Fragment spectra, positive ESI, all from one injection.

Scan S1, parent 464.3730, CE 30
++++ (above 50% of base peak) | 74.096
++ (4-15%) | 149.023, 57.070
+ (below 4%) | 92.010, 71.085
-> Tentative composition C28H50NO4+. Elutes at 17.6 min.
Peaks: 57.070 C4H9+; 74.096 C4H12N+; 149.023 C8H5O3+

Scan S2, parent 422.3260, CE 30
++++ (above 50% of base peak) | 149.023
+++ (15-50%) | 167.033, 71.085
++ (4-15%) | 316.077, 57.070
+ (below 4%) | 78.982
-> Ion C25H44NO4+, likely [M+NH4]+ of C25H40O4; structure open. Likely class: Benzene and substituted derivatives. Elutes at 17.7 min.
Peaks: 57.070 C4H9+; 71.085 C5H11+; 149.023 C8H5O3+; 167.033 C8H7O4+

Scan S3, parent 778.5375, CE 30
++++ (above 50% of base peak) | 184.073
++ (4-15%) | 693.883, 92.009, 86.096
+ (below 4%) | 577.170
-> Lipid: PC 36:6 (C44H76NO8P, [M+H]+). Elutes at 17.7 min.
Peaks: 86.096 C5H12N+; 184.073 C5H15NO4P+

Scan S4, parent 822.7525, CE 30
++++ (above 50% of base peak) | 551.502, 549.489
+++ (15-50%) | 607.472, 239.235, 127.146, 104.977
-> triacylglycerol; TG 48:1; C51H96O6; [M+NH4]+. Only the total of carbons and double bonds is known. Elutes at 17.6 min.
Peaks: 239.235 C16H31O+; 551.502 C35H67O4+

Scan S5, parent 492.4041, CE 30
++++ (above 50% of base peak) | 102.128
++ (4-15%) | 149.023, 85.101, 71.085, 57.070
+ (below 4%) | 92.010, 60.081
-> Tentative composition C30H54NO4+. Elutes at 17.8 min.
Peaks: 57.070 C4H9+; 71.085 C5H11+; 85.101 C6H13+; 149.023 C8H5O3+

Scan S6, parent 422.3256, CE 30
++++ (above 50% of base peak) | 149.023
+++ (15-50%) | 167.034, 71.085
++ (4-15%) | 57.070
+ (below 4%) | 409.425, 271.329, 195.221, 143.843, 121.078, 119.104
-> Ion C25H44NO4+, likely [M+NH4]+ of C25H40O4; structure open. Likely class: Benzene and substituted derivatives. Elutes at 17.5 min.
Peaks: 57.070 C4H9+; 71.085 C5H11+; 149.023 C8H5O3+; 167.034 C8H7O4+

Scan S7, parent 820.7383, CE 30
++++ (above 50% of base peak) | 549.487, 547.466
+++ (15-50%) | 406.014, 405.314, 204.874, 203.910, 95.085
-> Ion C51H98NO6+, likely [M+NH4]+ of C51H94O6; structure open. Likely class: Glycerolipids. Elutes at 17.6 min.
Peaks: 95.085 C7H11+; 405.314 C29H41O+; 549.487 C35H65O4+

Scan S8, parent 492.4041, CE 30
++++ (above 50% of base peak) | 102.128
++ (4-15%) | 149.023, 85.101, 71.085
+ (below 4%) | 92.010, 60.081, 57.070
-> Tentative composition C30H54NO4+. Elutes at 17.7 min.
Peaks: 71.085 C5H11+; 85.101 C6H13+; 149.023 C8H5O3+

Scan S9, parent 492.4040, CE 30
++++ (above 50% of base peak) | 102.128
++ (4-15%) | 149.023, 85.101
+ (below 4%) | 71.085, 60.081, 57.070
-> Tentative composition C30H54NO4+. Elutes at 17.5 min.
Peaks: 85.101 C6H13+; 149.023 C8H5O3+

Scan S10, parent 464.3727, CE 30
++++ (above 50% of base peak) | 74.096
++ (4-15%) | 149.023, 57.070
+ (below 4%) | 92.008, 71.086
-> Tentative composition C28H50NO4+. Elutes at 17.5 min.
Peaks: 57.070 C4H9+; 74.096 C4H12N+; 149.023 C8H5O3+

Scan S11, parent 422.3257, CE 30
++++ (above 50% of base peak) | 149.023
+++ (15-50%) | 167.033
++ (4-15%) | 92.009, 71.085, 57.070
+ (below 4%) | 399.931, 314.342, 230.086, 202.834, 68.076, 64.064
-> Ion C25H44NO4+, likely [M+NH4]+ of C25H40O4; structure open. Likely class: Benzene and substituted derivatives. Elutes at 17.6 min.
Peaks: 57.070 C4H9+; 71.085 C5H11+; 149.023 C8H5O3+; 167.033 C8H7O4+

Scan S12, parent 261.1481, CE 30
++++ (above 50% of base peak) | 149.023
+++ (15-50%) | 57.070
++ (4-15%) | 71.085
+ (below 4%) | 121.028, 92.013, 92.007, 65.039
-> The ion is C16H21O3+. Likely class: Benzene and substituted derivatives. Elutes at 17.7 min.
Peaks: 57.070 C4H9+; 71.085 C5H11+; 149.023 C8H5O3+

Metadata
Organism: Mus musculus
Acquired on: Thermo Q Exactive Orbitrap
Strain: 3T3-L1
Time: 96 h
Genotype: wild type
Treatment: branched-chain fatty acid mix (iso-FA 16:0, iso-FA 17:0, anteiso-FA 17:0)
Material: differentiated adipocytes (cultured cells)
Dose: 100 uM
Data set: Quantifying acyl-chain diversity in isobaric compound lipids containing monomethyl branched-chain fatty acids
